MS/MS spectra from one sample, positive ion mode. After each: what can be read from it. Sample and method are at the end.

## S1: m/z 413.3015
{"x": [161.1075,175.1232,202.1466,203.1546,220.1573,261.1965,278.1992,279.2071,337.2491,413.3018], "h": [145,620,256,159,197,167,110,167,199,999], "assignment": ["C10H13N2+","C11H15N2+","C13H18N2+•","C13H19N2+","C13H20N2O+•","","C16H26N2O2+•","C16H27N2O2+","C19H33N2O3+ (C3H8O2 lost)","C22H41N2O5+ precursor"]}
Best formula C22H40N2O5 as [M+H]+; not identified further. Eluted at 425 s.

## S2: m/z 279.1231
{"x": [95.0856,145.1014,159.0807,159.1171,173.0963,187.1484,201.1276,219.1019,219.1371,233.1537], "h": [395,512,581,447,361,426,428,999,404,354], "assignment": ["C7H11+","C11H13+","C11H11O+","C12H15+","C12H13O+","","C14H17O+ (CH2O4 lost)","C13H15O3+ (C2H4O2 lost)","",""]}
Composition C15H19O5+; not identified further. Confidence 1.00. Eluted at 499 s.

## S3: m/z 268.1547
{"x": [117.0699,145.1013,153.0855,173.0963,177.0912,191.1068,205.1226,233.1175,251.1281], "h": [28,182,33,420,193,123,302,999,38], "assignment": ["","C11H13+","","C12H13O+ (C2H9NO3 lost)","C11H13O2+ (C3H9NO2 lost)","C12H15O2+ (C2H7NO2 lost)","C13H17O2+ (CH5NO2 lost)","C14H17O3+ (H2O + NH3 lost)",""]}
Composition C14H22NO4+; not identified further. Confidence 1.00. Eluted at 482 s.

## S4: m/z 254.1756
{"x": [117.0700,121.0649,159.1171,177.0913,191.1068,219.1384,254.1760], "h": [41,44,739,397,44,999,24], "assignment": ["C9H9+","C8H9O+","C12H15+ (C2H9NO3 lost)","C11H13O2+ (C3H11NO lost)","C12H15O2+ (C2H9NO lost)","C14H19O2+ (H2O + NH3 lost)","C14H24NO3+ precursor"]}
Likely formula C14H20O3 ([M+NH4]+, ion C14H24NO3+). Class: Prenol lipids. Confidence 0.99. Eluted at 472 s.

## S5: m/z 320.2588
{"x": [91.0543,119.0857,148.0757,228.1963,228.2311,303.1594,320.2591], "h": [578,76,23,271,69,14,999], "assignment": ["C7H7+","C9H11+","C9H10NO+","C13H26NO2+ (C7H8 lost)","","","C20H34NO2+ precursor"]}
Composition C20H34NO2+; not identified further. Confidence 1.00. Eluted at 500 s.
Possible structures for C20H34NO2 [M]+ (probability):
- C[N+](C)(CCCCCCCCCCC(=O)O)Cc1ccccc1 (in silico) (0.20)
- none of these (0.80)

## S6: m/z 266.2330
{"x": [115.1119,117.0548,117.0912,118.0581,171.0807,173.1539,192.1379,206.1168,220.1333,249.2065], "h": [999,501,323,223,253,814,126,89,133,501], "assignment": ["C7H15O+","C5H9O3+","C6H13O2+","","","C10H21O2+ (C3H11NO2 lost)","","","","C13H29O4+ (NH3 lost)"]}
Likely formula C13H28O4 ([M+NH4]+, ion C13H32NO4+). Class: Organooxygen compounds. Confidence 0.94. Eluted at 485 s.

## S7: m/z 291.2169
{"x": [81.0701,93.0701,99.0806,107.0856,115.0755,135.1170,157.1225,245.1539,273.1130,273.1492], "h": [807,678,865,635,646,892,999,711,722,686], "assignment": ["C6H9+","C7H9+","C6H11O+","C8H11+","C6H11O2+","C10H15+","C9H17O2+","","",""]}
Composition C15H31O5+; not identified further. Another ion of the same compound would help confirm this. Confidence 0.90. Eluted at 444 s.

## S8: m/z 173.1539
{"x": [95.0857,100.0760,115.1120,117.0702,117.0913,122.0195,131.0858,145.1016,150.0146,173.1538], "h": [70,103,113,80,999,65,170,174,112,176], "assignment": ["C7H11+ (C3H10O2 lost)","","C7H15O+ (C3H6O lost)","","C6H13O2+ (C4H8 lost)","","","","","C10H21O2+ precursor"]}
Likely formula C10H20O2 ([M+H]+, ion C10H21O2+). Confidence 0.94. Eluted at 480 s.

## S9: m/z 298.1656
{"x": [97.0650,107.0493,115.0755,167.0705,193.0498,220.1055,221.1176,238.1154,263.1281,298.1675], "h": [88,718,88,398,342,155,999,108,228,89], "assignment": ["C6H9O+","C7H7O+","C6H11O2+","C9H11O3+","","","C13H17O3+ (C2H7NO2 lost)","","C15H19O4+ (H2O + NH3 lost)","C15H24NO5+ precursor"]}
Likely formula C15H20O5 ([M+NH4]+, ion C15H24NO5+). Confidence 0.97. Eluted at 497 s.

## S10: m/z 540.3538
{"x": [87.0443,97.0650,98.0966,113.0599,116.0708,116.1072,123.0806,158.1179,233.1540,522.3433], "h": [41,101,184,84,247,266,301,999,134,50], "assignment": ["C4H7O2+","C6H9O+","C6H12N+","C6H9O2+","C5H10NO2+","C6H14NO+","C8H11O+","C8H16NO2+","C15H21O2+","C29H48NO7+ (H2O lost)"]}
Likely formula C29H49NO8 ([M+H]+, ion C29H50NO8+). Class: Organooxygen compounds. Confidence 0.87. Eluted at 435 s.
Possible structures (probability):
- Erythralosamine, CCC1OC(=O)C(C)C(O)C(C)C(OC2OC(C)CC(N(C)C)C2O)C2(C)CC(C)C3(OC1(C)C=C3C)O2 as [M+H]+ (0.23)
- CCC1OC(=O)C(C)C(=O)C(C)C(OC2OC(C)CC(N(C)C)C2O)C(C)CC(C)C(=O)C(C)=CC1(C)O as [M+H]+ (0.12)
- CCC(O)C(C)(O)C1OC(=O)C(C)C(O)C(C)C(OC2OC(C)CC(N(C)C)C2O)C2(C)CC(C)=C(O2)C1C as [M+H-H2O]+ (0.07)
- none of these (0.58)

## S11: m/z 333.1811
{"x": [95.0856,106.0652,148.0758,180.1021,194.0812,208.0970,231.1510,273.1604,301.1539,315.1619], "h": [52,47,380,999,71,268,46,110,99,45], "assignment": ["C7H11+","C7H8N+","C9H10NO+","C10H14NO2+","C10H12NO3+","C11H14NO3+","","C16H21N2O2+ (C2H4O2 lost)","",""]}
Likely formula C18H24N2O4 ([M+H]+, ion C18H25N2O4+). Confidence 0.92. Eluted at 422 s.

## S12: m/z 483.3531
{"x": [81.0701,85.0650,97.0649,99.0806,115.0755,117.0911,143.1069,155.1069,157.1226,215.1646], "h": [257,356,134,999,176,340,164,182,356,149], "assignment": ["C6H9+","C5H9O+","C6H9O+","C6H11O+","C6H11O2+","C6H13O2+","C8H15O2+","C9H15O2+","C9H17O2+","C12H23O3+"]}
Likely formula C24H50O9 ([M+H]+, ion C24H51O9+). Class: Organooxygen compounds. Confidence 0.94. Eluted at 484 s.
Possible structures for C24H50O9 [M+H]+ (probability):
- PPG (8), CC(O)COC(C)COC(C)COC(C)COC(C)COC(C)COC(C)COC(C)CO (0.10)
- OCCCOCCCOCCCOCCCOCCCOCCCOCCCOCCCO (0.04)
- none of these (0.86)

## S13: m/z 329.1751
{"x": [97.0650,121.0650,135.0806,145.1014,173.0964,201.0913,217.1592,269.1552,297.1494,311.1630], "h": [674,97,195,91,172,224,113,77,999,82], "assignment": ["C6H9O+","C8H9O+","C9H11O+","C11H13+","C12H13O+","C13H13O2+","C15H21O+","","C19H21O3+ (CH4O lost)",""]}
Composition C20H25O4+; not identified further. Confidence 0.99. Eluted at 456 s.

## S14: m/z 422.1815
{"x": [271.0968,281.0814,286.0270,298.0840,304.0374,313.1076,355.1183,373.1288,376.0587,387.1442], "h": [102,121,117,25,46,622,999,36,35,193], "assignment": ["C16H15O4+","","","","","C18H17O5+","C20H19O6+ (CH9NO2 lost)","","","C21H23O7+ (H2O + NH3 lost)"]}
Likely formula C21H24O8 ([M+NH4]+, ion C21H28NO8+). Confidence 0.98. Eluted at 435 s.

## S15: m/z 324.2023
{"x": [87.0442,99.0442,117.0548,141.0911,145.0861,157.1225], "h": [103,141,22,27,999,20], "assignment": ["C4H7O2+","C5H7O2+","","","C7H13O3+",""]}
Tentative composition C14H30NO7+. Confidence 0.87. Eluted at 452 s.

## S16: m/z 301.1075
{"x": [81.0701,95.0856,131.0494,182.0212,197.0447,200.0318,220.0690,224.1002,252.0954,301.1078], "h": [41,42,65,130,999,60,48,148,45,662], "assignment": ["C6H9+","C7H11+","C9H7O+","C8H6O5+•","C9H9O5+","","","","","C17H17O5+ precursor"]}
Likely formula C17H16O5 ([M+H]+, ion C17H17O5+). Confidence 0.95. Eluted at 434 s.

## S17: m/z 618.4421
{"x": [87.0443,89.0599,101.0599,103.0755,117.0548,131.0705,133.0861,145.0862,147.1017,618.4427], "h": [117,451,152,258,434,999,215,105,167,557], "assignment": ["C4H7O2+","C4H9O2+","C5H9O2+","C5H11O2+","C5H9O3+","C6H11O3+","","C7H13O3+","C7H15O3+","C29H64NO12+ precursor"]}
Likely formula C29H60O12 ([M+NH4]+, ion C29H64NO12+). Confidence 0.93. Eluted at 431 s.

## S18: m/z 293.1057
{"x": [109.0399,115.0756,129.0104,137.1076,141.0104,155.0261,166.1104,197.0732,275.1651,293.1060], "h": [69,228,165,71,227,103,89,999,75,839], "assignment": ["C5H5N2O+","C6H11O2+","C6H6ClO+","C8H13N2+","C7H6ClO+","C8H8ClO+","","C11H14ClO+ (C4H4N2O lost)","","C15H18ClN2O2+ precursor"]}
[M+H]+ of C15H17ClN2O2: Climbazole, CC(C)(C)C(=O)C(Oc1ccc(Cl)cc1)n1ccnc1, or an isomer much like it. Confidence 1.00. Eluted at 465 s.
Possible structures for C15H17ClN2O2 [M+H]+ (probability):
- Climbazole, CC(C)(C)C(=O)C(Oc1ccc(Cl)cc1)n1ccnc1 (0.50)
- none of these (0.50)

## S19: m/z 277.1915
{"x": [85.1014,95.0856,100.0394,176.0708,184.1335,203.1068,217.0862,217.1238,259.1694,263.1317], "h": [104,44,721,144,999,39,40,58,38,39], "assignment": ["C6H13+","C7H11+","C4H6NO2+","C10H10NO2+","C10H18NO2+ (C6H7N lost)","","","","",""]}
Likely formula C16H24N2O2 ([M+H]+, ion C16H25N2O2+). Class: Benzene and substituted derivatives. Confidence 0.98. Eluted at 490 s.
Possible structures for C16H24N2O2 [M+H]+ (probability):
- N-hexyl-N'-phenylbutanediamide, CCCCCCNC(=O)CCC(=O)Nc1ccccc1 (0.33)
- none of these (0.67)

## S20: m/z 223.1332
{"x": [93.0701,107.0857,121.1013,131.0857,145.1014,149.0963,163.1119,191.1068,205.1226,223.1316], "h": [421,547,591,942,979,834,999,600,475,642], "assignment": ["C7H9+","C8H11+","C9H13+","C10H11+ (C3H8O3 lost)","C11H13+ (C2H6O3 lost)","C10H13O+ (C3H6O2 lost)","C11H15O+ (C2H4O2 lost)","C12H15O2+ (CH4O lost)","C13H17O2+ (H2O lost)","C13H19O3+ precursor"]}
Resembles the [M+H]+ spectrum of Methyl jasmonate (CCC=CCC1C(=O)CCC1CC(=O)OC, m/z 225.1485); the precursor differs by -H2. So [M+H]+ of C13H18O3. The formula is firmer than the structure. Eluted at 440 s.

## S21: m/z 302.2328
{"x": [84.0445,85.0285,88.0757,89.0598,116.0706,130.0863,135.0804,190.1074,228.1960,302.2331], "h": [65,101,31,23,253,880,53,56,999,835], "assignment": ["C4H6NO+","C4H5O2+","","","C5H10NO2+","C6H12NO2+","C9H11O+","C8H16NO4+","C13H26NO2+ (C3H6O2 lost)","C16H32NO4+ precursor"]}
Composition C16H32NO4+; not identified further. Confidence 1.00. Eluted at 424 s.

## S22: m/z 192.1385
{"x": [91.0544,100.0759,119.0494,132.0894,145.0888,146.0602,151.1120,160.1124,162.1279,192.1385], "h": [47,46,746,59,45,106,59,616,114,999], "assignment": ["C7H7+","C5H10NO+ (C7H8 lost)","C8H7O+ (C4H11N lost)","","","","C10H15O+ (C2H3N lost)","C11H14N+ (CH4O lost)","C11H16N+ (CH2O lost)","C12H18NO+ precursor"]}
Likely formula C12H17NO ([M+H]+, ion C12H18NO+). Confidence 0.99. Eluted at 475 s.
Possible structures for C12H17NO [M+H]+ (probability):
- DEET, CCN(CC)C(=O)c1cccc(C)c1 (0.25)
- none of these (0.75)

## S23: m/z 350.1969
{"x": [101.0600,119.0858,137.0600,137.0961,147.0808,154.1230,165.0914,182.1180,197.1175,214.1442], "h": [39,24,999,87,32,102,243,83,28,118], "assignment": ["","","C8H9O2+","C9H13O+","","C9H16NO+","C10H13O2+","C10H16NO2+","","C11H20NO3+"]}
Composition C19H28NO5+; not identified further. Class: Phenols. Confidence 0.95. Eluted at 467 s.

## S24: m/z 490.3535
{"x": [121.0650,161.0964,161.1327,255.2112,273.2218,383.2952,412.3217,430.3324,472.3430,490.3539], "h": [72,50,170,171,410,256,238,999,97,656], "assignment": ["C8H9O+","C11H13O+","C12H17+","C19H27+","C19H29O+","C26H39O2+","C27H42NO2+ (C2H6O3 lost)","C27H44NO3+ (C2H4O2 lost)","C29H46NO4+ (H2O lost)","C29H48NO5+ precursor"]}
Composition C29H48NO5+; not identified further. Class: Steroids and steroid derivatives. Confidence 0.99. Eluted at 475 s.

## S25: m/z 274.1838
{"x": [81.0701,95.0856,105.0700,119.0857,133.1013,135.1169,137.1326,161.1326,179.1432,257.1571], "h": [424,421,96,180,122,177,999,562,401,173], "assignment": ["C6H9+","C7H11+","C8H9+","C9H11+","","C10H15+","C10H17+","C12H17+","C12H19O+ (C2H9NOS lost)","C14H25O2S+ (NH3 lost)"]}
Composition C14H28NO2S+; not identified further. Confidence 0.96. Eluted at 501 s.

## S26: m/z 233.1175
{"x": [83.0857,111.0806,117.0699,145.1013,155.0857,159.1170,173.0963,177.0912,205.1226,233.1173], "h": [112,82,98,353,226,84,999,290,155,450], "assignment": ["","","C9H9+","C11H13+ (C3H4O3 lost)","C12H11+ (C2H6O3 lost)","C12H15+ (C2H2O3 lost)","C12H13O+ (C2H4O2 lost)","C11H13O2+ (C3H4O lost)","C13H17O2+ (CO lost)","C14H17O3+ precursor"]}
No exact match. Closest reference: Ibuprofen carboxy acid, CC(Cc1ccc(C(C)C(=O)O)cc1)C(=O)O ([M+H-H2O]+ 219.1016), shifted by +14.0157 (+CH2). Ion formula C14H17O3+. Treat the relationship as a lead only. Eluted at 483 s.

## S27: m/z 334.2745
{"x": [91.0543,95.0857,119.0857,242.2119,299.1667,316.1947,334.2744], "h": [422,9,28,244,10,11,999], "assignment": ["C7H7+","","C9H11+","C14H28NO2+ (C7H8 lost)","","","C21H36NO2+ precursor"]}
Likely formula C21H36NO2 ([M]+, ion C21H36NO2+). Confidence 0.92. Eluted at 488 s.
Possible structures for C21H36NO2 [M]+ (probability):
- C[N+](C)(CCCCCCCCCCCC(=O)O)Cc1ccccc1 (in silico) (0.19)
- benzyl-(2-decoxy-2-oxoethyl)-dimethylazanium, CCCCCCCCCCOC(=O)C[N+](C)(C)Cc1ccccc1 (0.05)
- none of these (0.76)

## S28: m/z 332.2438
{"x": [81.0701,88.0759,93.0701,106.0865,149.1328,167.1434,271.1909,300.2176,314.2334,332.2444], "h": [22,999,24,867,61,25,303,102,490,342], "assignment": ["C6H9+","C4H10NO+","C7H9+","C4H12NO2+","","C11H19O+","C15H27O4+ (C2H7NO lost)","","C17H32NO4+ (H2O lost)","C17H34NO5+ precursor"]}
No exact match. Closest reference: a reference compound, O=C(CCCCCCCCCO)N(CCO)CCO ([M+H]+ 276.2169), shifted by +56.0262 (+C3H4O). Formula C17H33NO5, [M+H]+. The scaffold is a hypothesis. Eluted at 463 s.

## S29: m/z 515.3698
{"x": [161.1078,175.1234,187.1234,188.1312,189.1390,202.1470,322.2264,381.2759,439.3170,515.3710], "h": [282,362,117,272,123,168,101,226,106,999], "assignment": ["C10H13N2+","C11H15N2+","C12H15N2+","C12H16N2+•","C12H17N2+","C13H18N2+•","C18H30N2O3+•","C21H37N2O4+","C24H43N2O5+ (C3H8O2 lost)","C27H51N2O7+ precursor"]}
Formula only (level 4): C27H50N2O7, [M+H]+. Eluted at 479 s.

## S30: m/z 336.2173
{"x": [85.0286,91.0543,105.0701,119.0857,144.1021,147.1171,157.0499,175.1120,277.1438,336.2181], "h": [999,61,81,53,37,265,60,76,146,563], "assignment": ["C4H5O2+","C7H7+","C8H9+","C9H11+","","C11H15+","C7H9O4+","C12H15O+","C16H21O4+ (C3H9N lost)","C19H30NO4+ precursor"]}
Composition C19H30NO4+; not identified further. Class: Fatty Acyls. Confidence 1.00. Eluted at 427 s.

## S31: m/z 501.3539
{"x": [161.1075,173.1075,174.1153,175.1232,188.1310,264.1835,291.2069,367.2596,425.3013,501.3542], "h": [340,92,101,181,318,85,79,159,101,999], "assignment": ["C10H13N2+","C11H13N2+","C11H14N2+•","C11H15N2+","C12H16N2+•","C15H24N2O2+•","","C20H35N2O4+","C23H41N2O5+ (C3H8O2 lost)","C26H49N2O7+ precursor"]}
Formula C26H48N2O7 ([M+H]+), rings plus double bonds: 4. No structure assigned. Eluted at 426 s.

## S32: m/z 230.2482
{"x": [83.0857,86.0602,97.1013,101.0598,111.1169,212.2375,230.2481], "h": [53,20,49,249,17,628,999], "assignment": ["C6H11+","","C7H13+","","","C14H30N+ (H2O lost)","C14H32NO+ precursor"]}
Likely formula C14H31NO ([M+H]+, ion C14H32NO+). Confidence 0.99. Eluted at 430 s.

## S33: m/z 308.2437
{"x": [81.0702,97.0650,99.0806,101.0963,115.0756,117.0548,117.0912,157.1227,175.1335,291.2171], "h": [182,94,452,101,401,446,198,999,74,402], "assignment": ["C6H9+","C6H9O+","C6H11O+","C6H13O+","C6H11O2+","C5H9O3+","C6H13O2+","C9H17O2+","C9H19O3+","C15H31O5+ (NH3 lost)"]}
Likely formula C15H30O5 ([M+NH4]+, ion C15H34NO5+). Confidence 0.89. Eluted at 442 s.

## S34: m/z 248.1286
{"x": [145.0888,146.0958,148.1123,160.1124,162.1280,188.1057,192.1386,220.1337,230.1180,248.1309], "h": [31,40,221,971,140,45,999,546,38,69], "assignment": ["","","C10H14N+","C11H14N+ (C3H4O3 lost)","C11H16N+ (C3H2O3 lost)","","C12H18NO+ (C2O2 lost)","C13H18NO2+ (CO lost)","","C14H18NO3+ precursor"]}
Composition C14H18NO3+; not identified further. Confidence 1.00. Eluted at 474 s.

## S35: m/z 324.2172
{"x": [87.0442,99.0442,117.0548,129.0548,129.0911,145.0861,161.0447,161.0811,265.1439,324.2205], "h": [43,999,454,38,244,287,46,96,67,194], "assignment": ["C4H7O2+","C5H7O2+","C5H9O3+","","C7H13O2+","C7H13O3+","","C7H13O4+","C15H21O4+ (C3H9N lost)","C18H30NO4+ precursor"]}
Composition C18H30NO4+; not identified further. Confidence 0.99. Eluted at 444 s.

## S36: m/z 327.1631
{"x": [95.0857,107.0493,121.0650,133.0650,147.0806,161.0964,171.0113,185.0270,199.0426,309.1521], "h": [126,999,437,182,314,146,157,182,143,763], "assignment": ["C7H11+","C7H7O+","C8H9O+","C9H9O+","C10H11O+","C11H13O+","C7H7O3S+","C8H9O3S+","C9H11O3S+","C17H25O3S+ (H2O lost)"]}
Tentative composition C17H27O4S+. Confidence 0.76. Eluted at 459 s.

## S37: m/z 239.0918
{"x": [95.0492,105.0336,117.0546,149.0598,163.0754], "h": [55,999,412,818,22], "assignment": ["C6H7O+","C7H5O+","C5H9O3+","C9H9O2+ (C3H6O3 lost)",""]}
Likely formula C12H14O5 ([M+H]+, ion C12H15O5+). Class: Benzene and substituted derivatives. Confidence 0.99. Eluted at 455 s.

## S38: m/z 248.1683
{"x": [81.0701,93.0700,95.0856,97.0649,107.0856,135.1169,153.1275,171.1381,216.1021,231.1416], "h": [102,116,129,166,150,688,833,201,111,999], "assignment": ["C6H9+","C7H9+","C7H11+","C6H9O+","C8H11+","C10H15+","C10H17O+ (C2H9NOS lost)","C10H19O2+ (C2H7NS lost)","","C12H23O2S+ (NH3 lost)"]}
Composition C12H26NO2S+; not identified further. Confidence 0.98. Eluted at 436 s.

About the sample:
Source given for the study: environmental samples
Mass spectrometer: Q Exactive
Material: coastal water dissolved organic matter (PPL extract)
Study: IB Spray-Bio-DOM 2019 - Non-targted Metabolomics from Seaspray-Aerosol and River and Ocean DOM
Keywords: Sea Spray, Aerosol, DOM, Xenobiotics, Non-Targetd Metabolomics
